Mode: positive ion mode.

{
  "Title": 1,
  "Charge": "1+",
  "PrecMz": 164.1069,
  "ions": [[164.1067, 31, "precursor"], [147.0805, 6, "C10H11O+ loss of NH3"], [137.0961, 27, "C9H13O+ loss of HCN"], [136.0758, 9, "C8H10NO+ loss of C2H4"], [120.0806, 7, "C8H10N+ loss of C2H4O"], [119.0855, 100, "C9H11+ loss of CH3NO"], [91.0542, 32, "C7H7+ loss of C3H7NO"]]
}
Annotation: The ion is C10H14NO+. (p = 0.95). tR 2.7 min.

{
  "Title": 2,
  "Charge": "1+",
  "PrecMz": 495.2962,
  "ions": [[495.2973, 100, "precursor"], [466.2705, 25, "C27H36N3O4+ loss of CH3N"], [452.2538, 11, "C26H34N3O4+ loss of C2H5N"], [421.2090, 8], [404.1567, 5], [344.2176, 5], [266.2923, 5], [255.2236, 5], [225.0913, 9, "C15H13O2+"], [213.0912, 7, "C14H13O2+"], [155.1180, 23, "C8H15N2O+"], [124.8957, 4], [113.0708, 9, "C5H9N2O+"], [112.1122, 29, "C7H14N+"], [100.0757, 12, "C5H10NO+"], [98.0966, 5, "C6H12N+"], [86.0963, 7, "C5H12N+"], [84.0809, 31, "C5H10N+"], [77.0318, 6], [72.0814, 6, "C4H10N+"], [70.0654, 6, "C4H8N+"], [58.0365, 4], [56.0500, 6, "C3H6N+"]]
}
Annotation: Ion C28H39N4O4+, likely [M+H]+ of C28H38N4O4; structure open. (p = 0.90). tR 2.5 min.
Ranked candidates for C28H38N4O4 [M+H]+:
O=C1CC2NCCCNCCCCN(CCCN1)C(=O)CCc1ccc(O)c(c1)Oc1ccc2cc1 (in silico): 13%
O=C1CC(c2ccc(O)cc2)NCCCNCCCCN(C(=O)C=Cc2ccc(O)cc2)CCCN1: 3%
something else: 84%

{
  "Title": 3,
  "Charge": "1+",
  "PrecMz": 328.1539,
  "ions": [[328.1547, 100, "precursor"], [312.2248, 5], [228.1016, 33, "C14H14NO2+"], [202.7675, 5], [188.0093, 5], [182.0021, 5], [130.0859, 5, "C6H12NO2+"], [116.0706, 5, "C5H10NO2+"], [110.0606, 6, "C6H8NO+"], [101.0596, 19, "C5H9O2+"], [86.0964, 5, "C5H12N+"], [84.0806, 13, "C5H10N+"], [70.0655, 19, "C4H8N+"], [55.0547, 10, "C4H7+"]]
}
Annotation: The ion is C19H22NO4+. (p = 0.98). tR 2.5 min.
Ranked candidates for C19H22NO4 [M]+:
COc1cc(C=Cc2cccc[n+]2CCCCC(=O)O)ccc1O: 17%
COc1cc(C=Cc2cc[n+](CCCCC(=O)O)cc2)ccc1O: 9%
something else: 74%

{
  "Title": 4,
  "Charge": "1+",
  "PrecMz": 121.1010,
  "ions": [[121.1011, 100, "precursor"], [94.0731, 4], [93.0699, 85, "C7H9+ loss of C2H4"], [91.0542, 5, "C7H7+ loss of C2H6"], [79.0544, 73, "C6H7+ loss of C3H6"], [67.0546, 33, "C5H7+ loss of C4H6"], [55.0548, 4, "C4H7+ loss of C5H6"]]
}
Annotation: The ion is C9H13+. May be an in-source fragment. (p = 1.00). tR 2.7 min.

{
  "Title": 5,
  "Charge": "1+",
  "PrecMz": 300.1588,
  "ions": [[300.1591, 100, "precursor"], [200.1068, 41, "C13H14NO+"], [180.1016, 2, "C10H14NO2+"], [158.0965, 3, "C11H12N+"], [156.0809, 2, "C11H10N+"], [149.1072, 2], [142.1228, 5, "C8H16NO+"], [128.1067, 8, "C7H14NO+"], [101.0598, 16, "C5H9O2+"], [86.0966, 2, "C5H12N+"], [84.0808, 8, "C5H10N+"], [83.0492, 6, "C5H7O+"], [70.0656, 2, "C4H8N+"], [55.0548, 11, "C4H7+"]]
}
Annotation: The ion is C18H22NO3+. (p = 0.99). tR 2.6 min.

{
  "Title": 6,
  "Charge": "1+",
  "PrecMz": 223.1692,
  "ions": [[223.1693, 34, "precursor"], [205.1590, 11, "C14H21O+ loss of H2O"], [187.1474, 7, "C14H19+ loss of 2 H2O"], [177.1638, 10, "C13H21+ loss of CH2O2"], [163.1482, 37, "C12H19+ loss of C2H4O2"], [145.1012, 4, "C11H13+ loss of C3H10O2"], [123.1169, 29, "C9H15+"], [121.1010, 18, "C9H13+"], [109.1011, 48, "C8H13+"], [107.0855, 46, "C8H11+"], [95.0855, 100, "C7H11+"], [93.0698, 15, "C7H9+"], [81.0700, 56, "C6H9+"], [67.0546, 15, "C5H7+"]]
}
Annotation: The ion is C14H23O2+. (p = 1.00). tR 2.6 min.

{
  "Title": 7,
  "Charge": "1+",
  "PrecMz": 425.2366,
  "ions": [[425.2389, 100, "precursor"], [330.1001, 6], [312.1522, 70, "C12H23N3NaO5+"], [309.0731, 6], [302.2926, 4], [268.1269, 11, "C10H19N3NaO4+"], [242.0453, 9], [194.0222, 5], [187.0394, 9, "C11H7O3+"], [180.1435, 5], [169.8114, 5], [160.0843, 5, "C7H11N3Na+"], [152.0319, 4, "C5H7NNaO3+"], [130.0868, 5, "C6H12NO2+"], [84.0808, 18, "C5H10N+"], [77.1043, 4], [74.0240, 4, "C2H4NO2+"], [72.0807, 5, "C4H10N+"], [71.0242, 4, "C2H3N2O+"], [70.0655, 9, "C4H8N+"]]
}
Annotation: Ion C18H34N4NaO6+, likely [M+Na]+ of C18H34N4O6; structure open. Likely class: Polypeptides. Another ion of the same compound would help confirm this. (p = 0.92). tR 2.6 min.

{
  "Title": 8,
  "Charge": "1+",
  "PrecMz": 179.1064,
  "ions": [[179.1065, 18, "precursor"], [161.0960, 14, "C11H13O+ loss of H2O"], [137.0959, 13, "C9H13O+ loss of C2H2O"], [133.1011, 28, "C10H13+ loss of CH2O2"], [120.0886, 4], [119.0854, 100, "C9H11+ loss of C2H4O2"], [117.0697, 5, "C9H9+ loss of C2H6O2"], [105.0697, 6, "C8H9+ loss of C3H6O2"], [91.0541, 20, "C7H7+ loss of C4H8O2"]]
}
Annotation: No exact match. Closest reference: 3-hydroxy-4,6-nonadienoic acid, CCC=CC=CC(O)CC(=O)O ([M+H-H2O]+ 153.0910), shifted by +26.0157 (+C2H2). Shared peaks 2, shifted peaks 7. Ion formula C11H15O2+. Probably C2H2 more (two carbons and a double bond); the site is not known. Treat the relationship as a lead only. tR 2.7 min.

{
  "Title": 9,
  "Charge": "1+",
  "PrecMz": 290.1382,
  "ions": [[290.1386, 100, "precursor"], [248.9016, 3], [190.0861, 68, "C11H12NO2+"], [101.0596, 22, "C5H9O2+"], [84.0809, 4, "C5H10N+"], [83.0493, 4, "C5H7O+"], [59.0497, 3, "C3H7O+"], [55.0547, 19, "C4H7+"]]
}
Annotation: Best ion formula, uncertain: C16H20NO4+. (p = 0.74). tR 2.5 min.

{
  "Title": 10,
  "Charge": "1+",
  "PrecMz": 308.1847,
  "ions": [[308.1850, 100, "precursor"], [259.1081, 3], [256.0253, 2], [208.1331, 26, "C12H18NO2+"], [190.1231, 20, "C12H16NO+"], [130.0855, 2, "C6H12NO2+"], [126.0547, 2, "C6H8NO2+"], [105.0696, 2, "C8H9+"], [101.0597, 11, "C5H9O2+"], [100.0760, 2, "C5H10NO+"], [96.0443, 2, "C5H6NO+"], [86.0966, 3, "C5H12N+"], [84.0808, 7, "C5H10N+"], [83.0491, 2, "C5H7O+"], [70.0652, 3, "C4H8N+"], [55.0546, 7, "C4H7+"]]
}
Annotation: Best ion formula, uncertain: C17H26NO4+. (p = 0.77). tR 2.6 min.

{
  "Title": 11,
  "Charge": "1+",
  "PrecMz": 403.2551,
  "ions": [[290.1701, 16, "C12H24N3O5+"], [254.1495, 7, "C12H20N3O3+"], [215.1389, 37, "C10H19N2O3+"], [189.1231, 27, "C8H17N2O3+"], [187.1441, 41, "C9H19N2O2+"], [159.0761, 20, "C6H11N2O3+"], [143.1180, 10, "C7H15N2O+"], [142.1227, 27, "C8H16NO+"], [132.1017, 16, "C6H14NO2+"], [131.0815, 7, "C5H11N2O2+"], [86.0965, 100, "C5H12N+"], [74.0603, 9, "C3H8NO+"]]
}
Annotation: Ion C18H35N4O6+, likely [M+H]+ of C18H34N4O6; structure open. Likely class: Polypeptides. (p = 0.99). tR 2.6 min.

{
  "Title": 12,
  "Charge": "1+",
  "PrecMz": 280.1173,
  "ions": [[280.1176, 100, "precursor"], [263.0800, 1], [262.1064, 10, "C14H16NO4+ loss of H2O"], [252.1230, 13, "C13H18NO4+ loss of CO"], [244.0970, 2, "C14H14NO3+ loss of 2 H2O"], [239.0592, 4], [236.1753, 5], [234.1125, 14, "C13H16NO3+ loss of CH2O2"], [222.1129, 2, "C12H16NO3+ loss of C2H2O2"], [222.0783, 4], [221.1283, 9], [216.1013, 2, "C13H14NO2+ loss of CH2O2 + H2O"], [203.1169, 1], [180.0651, 6, "C9H10NO3+"], [177.1383, 8], [176.1073, 2, "C11H14NO+"], [175.1231, 2], [174.0909, 1, "C11H12NO+"], [166.0860, 1, "C9H12NO2+"], [162.0551, 6, "C9H8NO2+"], [152.0705, 2, "C8H10NO2+"], [134.0597, 2, "C8H8NO+"], [120.0806, 12, "C8H10N+"], [106.0657, 1, "C7H8N+"], [101.0597, 6, "C5H9O2+"], [86.0964, 15, "C5H12N+"], [84.0810, 1, "C5H10N+"], [55.0547, 4, "C4H7+"]]
}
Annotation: The ion is C14H18NO5+. (p = 0.98). tR 2.7 min.

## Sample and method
Sample origin: Rattus norvegicus
Acquired on: Q Exactive
Study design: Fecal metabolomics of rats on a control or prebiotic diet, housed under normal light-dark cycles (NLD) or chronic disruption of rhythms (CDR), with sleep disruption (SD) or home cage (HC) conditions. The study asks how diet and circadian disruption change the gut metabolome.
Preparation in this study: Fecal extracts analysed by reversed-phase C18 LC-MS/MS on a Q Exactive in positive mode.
Run details: treatment: prebiotic diet; material: feces
Project: ONR Primary - Rat - fecal
